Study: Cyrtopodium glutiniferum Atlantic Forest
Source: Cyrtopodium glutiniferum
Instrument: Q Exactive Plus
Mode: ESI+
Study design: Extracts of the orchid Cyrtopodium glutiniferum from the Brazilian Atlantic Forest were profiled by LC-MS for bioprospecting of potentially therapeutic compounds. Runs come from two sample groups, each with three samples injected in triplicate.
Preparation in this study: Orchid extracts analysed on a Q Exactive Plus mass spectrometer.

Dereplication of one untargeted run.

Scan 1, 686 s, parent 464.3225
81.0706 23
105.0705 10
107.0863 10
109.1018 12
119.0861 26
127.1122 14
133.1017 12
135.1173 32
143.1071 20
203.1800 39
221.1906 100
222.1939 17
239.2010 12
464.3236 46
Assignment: C23H46NO8+; most likely C23H42O8 as [M+NH4]+. No structure assigned. Estimated probability 0.96.
Peak formulas, by exact mass: 464.3236 precursor | 239.2010 C15H27O2+ | 221.1906 C15H25O+ | 203.1800 C15H23+ | 143.1071 C8H15O2+ | 135.1173 C10H15+ | 133.1017 C10H13+ | 127.1122 C8H15O+ | 119.0861 C9H11+ | 109.1018 C8H13+ | 107.0863 C8H11+ | 105.0705 C8H9+ | 81.0706 C6H9+

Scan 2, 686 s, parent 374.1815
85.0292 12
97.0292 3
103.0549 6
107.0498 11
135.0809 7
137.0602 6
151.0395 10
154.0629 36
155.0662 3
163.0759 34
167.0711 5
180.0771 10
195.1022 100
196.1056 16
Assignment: C17H28NO8+; most likely C17H24O8 as [M+NH4]+. No structure assigned. Estimated probability 0.99.
Peak formulas, by exact mass: 195.1022 C11H15O3+ loss of C6H13NO5 | 167.0711 C9H11O3+ | 163.0759 C10H11O2+ | 154.0629 C8H10O3+• | 151.0395 C8H7O3+ | 137.0602 C8H9O2+ | 135.0809 C9H11O+ | 107.0498 C7H7O+ | 103.0549 C8H7+ | 85.0292 C4H5O2+

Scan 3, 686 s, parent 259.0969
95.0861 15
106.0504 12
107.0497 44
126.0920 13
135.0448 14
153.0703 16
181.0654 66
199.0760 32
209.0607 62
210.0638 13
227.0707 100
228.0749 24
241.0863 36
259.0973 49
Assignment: C15H15O4+; most likely C15H14O4 as [M+H]+. No structure assigned. Estimated probability 0.91.
Peak formulas, by exact mass: 259.0973 precursor | 241.0863 C15H13O3+ loss of H2O | 227.0707 C14H11O3+ loss of CH4O | 209.0607 C14H9O2+ loss of CH6O2 | 199.0760 C13H11O2+ loss of C2H4O2 | 181.0654 C13H9O+ loss of C2H6O3 | 153.0703 C12H9+ loss of C3H6O4 | 135.0448 C8H7O2+ loss of C7H8O2 | 107.0497 C7H7O+ loss of C8H8O3 | 95.0861 C7H11+ loss of C8H4O4

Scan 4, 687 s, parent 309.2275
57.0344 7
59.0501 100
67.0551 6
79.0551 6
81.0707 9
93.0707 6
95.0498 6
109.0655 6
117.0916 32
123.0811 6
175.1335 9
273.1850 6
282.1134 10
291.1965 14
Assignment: C15H33O6+; most likely C15H32O6 as [M+H]+. No structure assigned. Class: Organooxygen compounds. Estimated probability 0.99.
Peak formulas, by exact mass: 175.1335 C9H19O3+ loss of C6H14O3 | 123.0811 C8H11O+ loss of C7H22O5 | 117.0916 C6H13O2+ loss of C9H20O4 | 109.0655 C7H9O+ | 95.0498 C6H7O+ | 93.0707 C7H9+ | 81.0707 C6H9+ | 79.0551 C6H7+ | 67.0551 C5H7+ | 59.0501 C3H7O+ | 57.0344 C3H5O+
Chance of each structure for C15H32O6 [M+H]+: PPG (5), CC(O)COC(C)COC(C)COC(C)COC(C)CO 0.27 | not listed 0.73

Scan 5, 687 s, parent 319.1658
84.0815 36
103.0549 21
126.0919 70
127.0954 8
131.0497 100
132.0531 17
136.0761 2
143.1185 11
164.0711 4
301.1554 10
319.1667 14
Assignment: C17H23N2O4+; most likely C17H22N2O4 as [M+H]+. No structure assigned. Estimated probability 0.87.
Peak formulas, by exact mass: 319.1667 precursor | 301.1554 C17H21N2O3+ loss of H2O | 164.0711 C9H10NO2+ loss of C8H13NO2 | 143.1185 C7H15N2O+ loss of C10H8O3 | 131.0497 C9H7O+ loss of C8H16N2O3 | 126.0919 C7H12NO+ loss of C10H11NO3 | 103.0549 C8H7+ | 84.0815 C5H10N+
Chance of each structure for C17H22N2O4 [M+H]+: CC(=O)NCCCCC(NC(=O)C=Cc1ccccc1)C(=O)O (in silico) 0.11 | CC(=O)NC(CCCCNC(=O)C=Cc1ccccc1)C(=O)O (in silico) 0.08 | not listed 0.81

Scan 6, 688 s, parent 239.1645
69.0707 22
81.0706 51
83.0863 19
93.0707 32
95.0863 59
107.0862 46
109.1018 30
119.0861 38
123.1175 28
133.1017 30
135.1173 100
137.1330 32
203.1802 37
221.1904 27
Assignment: Ion formula C14H23O3+; adduct and structure open. Estimated probability 1.00.
Peak formulas, by exact mass: 137.1330 C10H17+ loss of C4H6O3 | 135.1173 C10H15+ loss of C4H8O3 | 133.1017 C10H13+ loss of C4H10O3 | 123.1175 C9H15+ loss of C5H8O3 | 119.0861 C9H11+ loss of C5H12O3 | 109.1018 C8H13+ loss of C6H10O3 | 107.0862 C8H11+ loss of C6H12O3 | 95.0863 C7H11+ loss of C7H12O3 | 93.0707 C7H9+ loss of C7H14O3 | 83.0863 C6H11+ loss of C8H12O3 | 81.0706 C6H9+ loss of C8H14O3 | 69.0707 C5H9+ loss of C9H14O3

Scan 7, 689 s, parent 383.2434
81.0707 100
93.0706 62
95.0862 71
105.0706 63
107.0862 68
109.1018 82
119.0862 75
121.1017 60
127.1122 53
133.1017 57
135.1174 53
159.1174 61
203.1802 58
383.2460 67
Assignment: C21H35O6+; most likely C21H34O6 as [M+H]+. No structure assigned. Class: Prenol lipids. Estimated probability 0.75.
Peak formulas, by exact mass: 383.2460 precursor | 203.1802 C15H23+ loss of C6H12O6 | 159.1174 C12H15+ | 135.1174 C10H15+ | 133.1017 C10H13+ | 127.1122 C8H15O+ | 121.1017 C9H13+ | 119.0862 C9H11+ | 109.1018 C8H13+ | 107.0862 C8H11+ | 105.0706 C8H9+ | 95.0862 C7H11+ | 93.0706 C7H9+ | 81.0707 C6H9+

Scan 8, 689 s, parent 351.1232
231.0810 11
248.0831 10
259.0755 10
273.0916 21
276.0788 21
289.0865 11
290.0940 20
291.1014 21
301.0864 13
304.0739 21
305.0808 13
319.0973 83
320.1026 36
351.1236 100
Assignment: Ion formula C21H19O5+; adduct and structure open. Estimated probability 1.00.
Peak formulas, by exact mass: 351.1236 precursor | 319.0973 C20H15O4+ loss of CH4O | 304.0739 C19H12O4+• | 276.0788 C18H12O3+• | 273.0916 C19H13O2+ loss of C2H6O3 | 231.0810 C17H11O+ loss of C4H8O4

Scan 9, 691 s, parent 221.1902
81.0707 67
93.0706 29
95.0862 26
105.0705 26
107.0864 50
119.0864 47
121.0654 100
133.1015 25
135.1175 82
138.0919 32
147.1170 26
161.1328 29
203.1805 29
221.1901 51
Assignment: Ion formula C15H25O+; adduct and structure open. Estimated probability 1.00.
Peak formulas, by exact mass: 221.1901 precursor | 203.1805 C15H23+ loss of H2O | 161.1328 C12H17+ loss of C3H8O | 147.1170 C11H15+ loss of C4H10O | 135.1175 C10H15+ loss of C5H10O | 133.1015 C10H13+ loss of C5H12O | 121.0654 C8H9O+ loss of C7H16 | 119.0864 C9H11+ loss of C6H14O | 107.0864 C8H11+ loss of C7H14O | 105.0705 C8H9+ loss of C7H16O | 95.0862 C7H11+ loss of C8H14O | 93.0706 C7H9+ loss of C8H16O | 81.0707 C6H9+ loss of C9H16O

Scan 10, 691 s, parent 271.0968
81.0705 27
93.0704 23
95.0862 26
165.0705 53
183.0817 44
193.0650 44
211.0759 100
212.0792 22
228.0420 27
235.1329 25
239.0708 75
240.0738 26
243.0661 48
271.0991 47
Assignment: Ion formula C16H15O4+; adduct and structure open. Estimated probability 0.99.
Peak formulas, by exact mass: 271.0991 precursor | 243.0661 C14H11O4+ loss of C2H4 | 239.0708 C15H11O3+ loss of CH4O | 211.0759 C14H11O2+ loss of C2H4O2 | 193.0650 C14H9O+ loss of C2H6O3 | 183.0817 C13H11O+ loss of C3H4O3 | 165.0705 C13H9+ loss of C3H6O4 | 93.0704 C7H9+ loss of C9H6O4 | 81.0705 C6H9+ loss of C10H6O4

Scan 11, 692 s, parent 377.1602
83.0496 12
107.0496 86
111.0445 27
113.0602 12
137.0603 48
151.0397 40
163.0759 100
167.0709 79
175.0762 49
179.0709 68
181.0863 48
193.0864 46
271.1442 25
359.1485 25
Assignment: Ion formula C20H25O7+; adduct and structure open. Estimated probability 0.99.
Peak formulas, by exact mass: 193.0864 C11H13O3+ loss of C9H12O4 | 181.0863 C10H13O3+ loss of C10H12O4 | 179.0709 C10H11O3+ loss of C10H14O4 | 175.0762 C11H11O2+ | 167.0709 C9H11O3+ | 163.0759 C10H11O2+ | 151.0397 C8H7O3+ | 137.0603 C8H9O2+ | 113.0602 C6H9O2+ | 111.0445 C6H7O2+ | 107.0496 C7H7O+ | 83.0496 C5H7O+

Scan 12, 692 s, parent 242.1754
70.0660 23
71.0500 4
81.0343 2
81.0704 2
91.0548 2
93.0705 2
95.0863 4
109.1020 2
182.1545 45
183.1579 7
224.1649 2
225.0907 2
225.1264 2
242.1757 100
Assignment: C13H24NO3+; most likely C13H23NO3 as [M+H]+. No structure assigned. Estimated probability 0.74.
Peak formulas, by exact mass: 242.1757 precursor | 224.1649 C13H22NO2+ loss of H2O | 182.1545 C11H20NO+ loss of C2H4O2 | 109.1020 C8H13+ loss of C5H11NO3 | 95.0863 C7H11+ loss of C6H13NO3 | 91.0548 C7H7+ loss of C6H17NO3 | 81.0343 C5H5O+ loss of C8H19NO2 | 71.0500 C4H7O+ loss of C9H17NO2 | 70.0660 C4H8N+ loss of C9H16O3

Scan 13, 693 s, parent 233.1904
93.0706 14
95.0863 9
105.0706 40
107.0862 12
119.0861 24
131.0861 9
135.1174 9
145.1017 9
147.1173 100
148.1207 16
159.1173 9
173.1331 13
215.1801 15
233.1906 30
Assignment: Ion formula C16H25O+; adduct and structure open. Estimated probability 1.00.
Peak formulas, by exact mass: 233.1906 precursor | 215.1801 C16H23+ loss of H2O | 173.1331 C13H17+ loss of C3H8O | 159.1173 C12H15+ loss of C4H10O | 147.1173 C11H15+ loss of C5H10O | 145.1017 C11H13+ loss of C5H12O | 135.1174 C10H15+ loss of C6H10O | 131.0861 C10H11+ loss of C6H14O | 119.0861 C9H11+ loss of C7H14O | 107.0862 C8H11+ loss of C8H14O | 105.0706 C8H9+ loss of C8H16O | 95.0863 C7H11+ loss of C9H14O | 93.0706 C7H9+ loss of C9H16O

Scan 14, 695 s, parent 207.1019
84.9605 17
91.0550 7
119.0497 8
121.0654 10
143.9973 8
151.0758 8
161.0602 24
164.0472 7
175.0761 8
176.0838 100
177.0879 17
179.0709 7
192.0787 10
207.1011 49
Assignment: Ion formula C12H15O3+; adduct and structure open. Estimated probability 1.00.
Peak formulas, by exact mass: 207.1011 precursor | 192.0787 C11H12O3+• | 179.0709 C10H11O3+ loss of C2H4 | 176.0838 C11H12O2+• | 175.0761 C11H11O2+ loss of CH4O | 161.0602 C10H9O2+ loss of C2H6O | 151.0758 C9H11O2+ loss of C3H4O | 121.0654 C8H9O+ loss of C4H6O2 | 119.0497 C8H7O+ loss of C4H8O2 | 91.0550 C7H7+ loss of C5H8O3

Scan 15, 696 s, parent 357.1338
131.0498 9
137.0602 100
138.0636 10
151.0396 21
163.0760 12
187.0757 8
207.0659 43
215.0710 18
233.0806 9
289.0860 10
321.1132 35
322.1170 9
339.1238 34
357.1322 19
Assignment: Ion formula C20H21O6+; adduct and structure open. Estimated probability 1.00.
Peak formulas, by exact mass: 357.1322 precursor | 339.1238 C20H19O5+ loss of H2O | 321.1132 C20H17O4+ loss of 2 H2O | 215.0710 C13H11O3+ loss of C7H10O3 | 207.0659 C11H11O4+ loss of C9H10O2 | 187.0757 C12H11O2+ loss of C8H10O4 | 163.0760 C10H11O2+ loss of C10H10O4 | 151.0396 C8H7O3+ | 137.0602 C8H9O2+ | 131.0498 C9H7O+

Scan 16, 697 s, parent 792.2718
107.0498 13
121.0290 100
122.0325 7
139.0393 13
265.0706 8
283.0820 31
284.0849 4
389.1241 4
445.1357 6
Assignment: C37H46NO18+; most likely C37H42O18 as [M+NH4]+. No structure assigned. Estimated probability 0.97.
Peak formulas, by exact mass: 445.1357 C19H25O12+ | 389.1241 C20H21O8+ | 283.0820 C13H15O7+ | 139.0393 C7H7O3+ | 121.0290 C7H5O2+ | 107.0498 C7H7O+

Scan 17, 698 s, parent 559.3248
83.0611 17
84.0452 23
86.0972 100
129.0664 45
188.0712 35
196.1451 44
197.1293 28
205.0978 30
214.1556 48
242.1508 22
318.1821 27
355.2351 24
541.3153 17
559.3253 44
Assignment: C28H43N6O6+; most likely C28H42N6O6 as [M+H]+. No structure assigned. Estimated probability 0.99.
Peak formulas, by exact mass: 559.3253 precursor | 541.3153 C28H41N6O5+ loss of H2O | 355.2351 C17H31N4O4+ | 318.1821 C17H24N3O3+ | 242.1508 C11H20N3O3+ | 214.1556 C10H20N3O2+ | 205.0978 C11H13N2O2+ | 197.1293 C10H17N2O2+ | 196.1451 C10H18N3O+ | 188.0712 C11H10NO2+ | 129.0664 C5H9N2O2+ | 86.0972 C5H12N+ | 84.0452 C4H6NO+ | 83.0611 C4H7N2+

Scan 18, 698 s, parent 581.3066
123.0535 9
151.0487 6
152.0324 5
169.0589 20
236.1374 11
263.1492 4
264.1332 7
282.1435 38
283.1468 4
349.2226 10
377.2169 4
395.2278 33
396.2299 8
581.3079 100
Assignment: C28H42N6NaO6+; most likely C28H42N6O6 as [M+Na]+. No structure assigned. Another ion of the same compound would help confirm this. Estimated probability 0.92.
Peak formulas, by exact mass: 581.3079 precursor | 395.2278 C17H32N4NaO5+ loss of C11H10N2O | 349.2226 C16H30N4NaO3+ | 282.1435 C11H21N3NaO4+ | 264.1332 C11H19N3NaO3+ | 263.1492 C11H20N4NaO2+ | 169.0589 C5H10N2NaO3+ | 152.0324 C5H7NNaO3+ | 151.0487 C5H8N2NaO2+ | 123.0535 C4H8N2NaO+

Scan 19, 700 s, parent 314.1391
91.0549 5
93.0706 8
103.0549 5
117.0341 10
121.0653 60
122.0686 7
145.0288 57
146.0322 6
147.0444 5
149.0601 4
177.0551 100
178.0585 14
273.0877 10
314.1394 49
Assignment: Putatively feruloyltyramine (C18H19NO4, [M+H]+): Oc1ccc(C=CC(=O)NCCc2ccc(O)cc2)cc1OC. (Benzenoids / Phenols).
Peak formulas, by exact mass: 314.1394 precursor | 177.0551 C10H9O3+ feruloyl acylium | 149.0601 C9H9O2+ loss of C9H11NO2 | 145.0288 C9H5O2+ loss of C9H15NO2 | 121.0653 C8H9O+ loss of C10H11NO3 | 117.0341 C8H5O+ loss of C10H15NO3 | 103.0549 C8H7+ | 93.0706 C7H9+ | 91.0549 C7H7+ benzyl/tropylium

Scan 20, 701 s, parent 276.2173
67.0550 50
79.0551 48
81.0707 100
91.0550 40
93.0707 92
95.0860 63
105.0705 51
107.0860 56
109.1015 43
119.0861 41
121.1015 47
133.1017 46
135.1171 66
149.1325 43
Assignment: C14H30NO4+; most likely C14H26O4 as [M+NH4]+. No structure assigned. Estimated probability 0.84.
Peak formulas, by exact mass: 149.1325 C11H17+ loss of C3H13NO4 | 135.1171 C10H15+ loss of C4H15NO4 | 133.1017 C10H13+ loss of C4H17NO4 | 121.1015 C9H13+ loss of C5H17NO4 | 119.0861 C9H11+ loss of C5H19NO4 | 109.1015 C8H13+ loss of C6H17NO4 | 107.0860 C8H11+ loss of C6H19NO4 | 105.0705 C8H9+ loss of C6H21NO4 | 95.0860 C7H11+ loss of C7H19NO4 | 93.0707 C7H9+ loss of C7H21NO4 | 91.0550 C7H7+ loss of C7H23NO4 | 81.0707 C6H9+ loss of C8H21NO4 | 79.0551 C6H7+ loss of C8H23NO4 | 67.0550 C5H7+

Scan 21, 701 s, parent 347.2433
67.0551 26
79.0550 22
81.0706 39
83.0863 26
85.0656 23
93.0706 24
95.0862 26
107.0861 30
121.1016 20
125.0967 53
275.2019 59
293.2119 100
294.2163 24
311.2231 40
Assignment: C18H35O6+; most likely C18H34O6 as [M+H]+. No structure assigned. Estimated probability 0.96.
Peak formulas, by exact mass: 311.2231 C18H31O4+ loss of 2 H2O | 293.2119 C18H29O3+ loss of 3 H2O | 275.2019 C18H27O2+ loss of H8O4 | 125.0967 C8H13O+ | 121.1016 C9H13+ | 107.0861 C8H11+ | 95.0862 C7H11+ | 93.0706 C7H9+ | 85.0656 C5H9O+ | 83.0863 C6H11+ | 81.0706 C6H9+ | 79.0550 C6H7+ | 67.0551 C5H7+

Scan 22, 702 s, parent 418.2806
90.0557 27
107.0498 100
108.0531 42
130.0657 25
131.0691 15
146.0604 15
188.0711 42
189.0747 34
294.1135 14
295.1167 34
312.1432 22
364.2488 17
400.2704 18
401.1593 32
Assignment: Ion formula C21H40NO7+; adduct and structure open. Another ion of the same compound would help confirm this. Estimated probability 0.95.
Peak formulas, by exact mass: 400.2704 C21H38NO6+ loss of H2O | 188.0711 C11H10NO2+ | 107.0498 C7H7O+

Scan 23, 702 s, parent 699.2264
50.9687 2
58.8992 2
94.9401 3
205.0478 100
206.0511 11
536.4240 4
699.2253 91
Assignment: No annotation.

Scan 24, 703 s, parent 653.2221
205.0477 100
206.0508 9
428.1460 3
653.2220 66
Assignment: C32H38NaO13+; most likely C32H38O13 as [M+Na]+. No structure assigned. Estimated probability 0.97.
Peak formulas, by exact mass: 653.2220 precursor | 205.0477 C9H10NaO4+

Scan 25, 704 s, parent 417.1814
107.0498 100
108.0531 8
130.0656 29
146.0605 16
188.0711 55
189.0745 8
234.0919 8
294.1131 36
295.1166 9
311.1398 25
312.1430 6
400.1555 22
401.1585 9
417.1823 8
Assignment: C25H25N2O4+; most likely C25H24N2O4 as [M+H]+. No structure assigned. Estimated probability 0.98.
Peak formulas, by exact mass: 417.1823 precursor | 400.1555 C25H22NO4+ loss of NH3 | 311.1398 C18H19N2O3+ loss of C7H6O | 234.0919 C16H12NO+ loss of C9H13NO3 | 188.0711 C11H10NO2+ | 146.0605 C9H8NO+ | 130.0656 C9H8N+ | 107.0498 C7H7O+

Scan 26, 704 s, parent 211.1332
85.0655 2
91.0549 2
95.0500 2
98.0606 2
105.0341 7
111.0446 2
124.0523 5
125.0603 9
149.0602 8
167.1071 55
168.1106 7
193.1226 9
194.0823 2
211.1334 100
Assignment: Ion formula C12H19O3+; adduct and structure open. Estimated probability 1.00.
Peak formulas, by exact mass: 211.1334 precursor | 193.1226 C12H17O2+ loss of H2O | 167.1071 C10H15O2+ loss of C2H4O | 149.0602 C9H9O2+ loss of C3H10O | 125.0603 C7H9O2+ loss of C5H10O | 105.0341 C7H5O+ loss of C5H14O2

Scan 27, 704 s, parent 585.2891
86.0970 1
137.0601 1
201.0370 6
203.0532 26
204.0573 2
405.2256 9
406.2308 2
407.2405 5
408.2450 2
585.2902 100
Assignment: C27H46NaO12+; most likely C27H46O12 as [M+Na]+. No structure assigned. Class: Prenol lipids. Estimated probability 0.98.
Peak formulas, by exact mass: 585.2902 precursor | 203.0532 C6H12NaO6+

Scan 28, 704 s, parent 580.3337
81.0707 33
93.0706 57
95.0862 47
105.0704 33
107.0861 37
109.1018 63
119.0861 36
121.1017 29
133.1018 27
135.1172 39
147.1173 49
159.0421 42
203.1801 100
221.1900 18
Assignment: C27H50NO12+; most likely C27H46O12 as [M+NH4]+. No structure assigned. Class: Prenol lipids. Estimated probability 0.97.
Peak formulas, by exact mass: 203.1801 C15H23+ | 147.1173 C11H15+ | 135.1172 C10H15+ | 133.1018 C10H13+ | 121.1017 C9H13+ | 119.0861 C9H11+ | 109.1018 C8H13+ | 107.0861 C8H11+ | 105.0704 C8H9+ | 95.0862 C7H11+ | 93.0706 C7H9+ | 81.0707 C6H9+

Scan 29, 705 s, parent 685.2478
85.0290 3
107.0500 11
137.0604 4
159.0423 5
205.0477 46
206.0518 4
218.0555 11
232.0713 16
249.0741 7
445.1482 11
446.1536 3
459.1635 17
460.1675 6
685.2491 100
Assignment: C33H42NaO14+; most likely C33H42O14 as [M+Na]+. No structure assigned. Estimated probability 0.98.
Peak formulas, by exact mass: 685.2491 precursor | 445.1482 C21H26NaO9+ | 249.0741 C11H14NaO5+ | 232.0713 C11H13NaO4+• | 218.0555 C10H11NaO4+• | 205.0477 C9H10NaO4+ | 159.0423 C8H8NaO2+ | 137.0604 C8H9O2+ | 107.0500 C7H7O+ | 85.0290 C4H5O2+

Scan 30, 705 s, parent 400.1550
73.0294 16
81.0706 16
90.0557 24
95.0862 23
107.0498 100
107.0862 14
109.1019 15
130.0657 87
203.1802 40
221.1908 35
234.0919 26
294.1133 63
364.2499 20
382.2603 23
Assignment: Ion formula C25H22NO4+; adduct and structure open. Another ion of the same compound would help confirm this. Estimated probability 0.94.
Peak formulas, by exact mass: 294.1133 C18H16NO3+ loss of C7H6O | 234.0919 C16H12NO+ loss of C9H10O3 | 130.0657 C9H8N+ | 109.1019 C8H13+ | 107.0862 C8H11+ | 107.0498 C7H7O+ | 95.0862 C7H11+ | 90.0557 C3H8NO2+ | 81.0706 C6H9+ | 73.0294 C3H5O2+
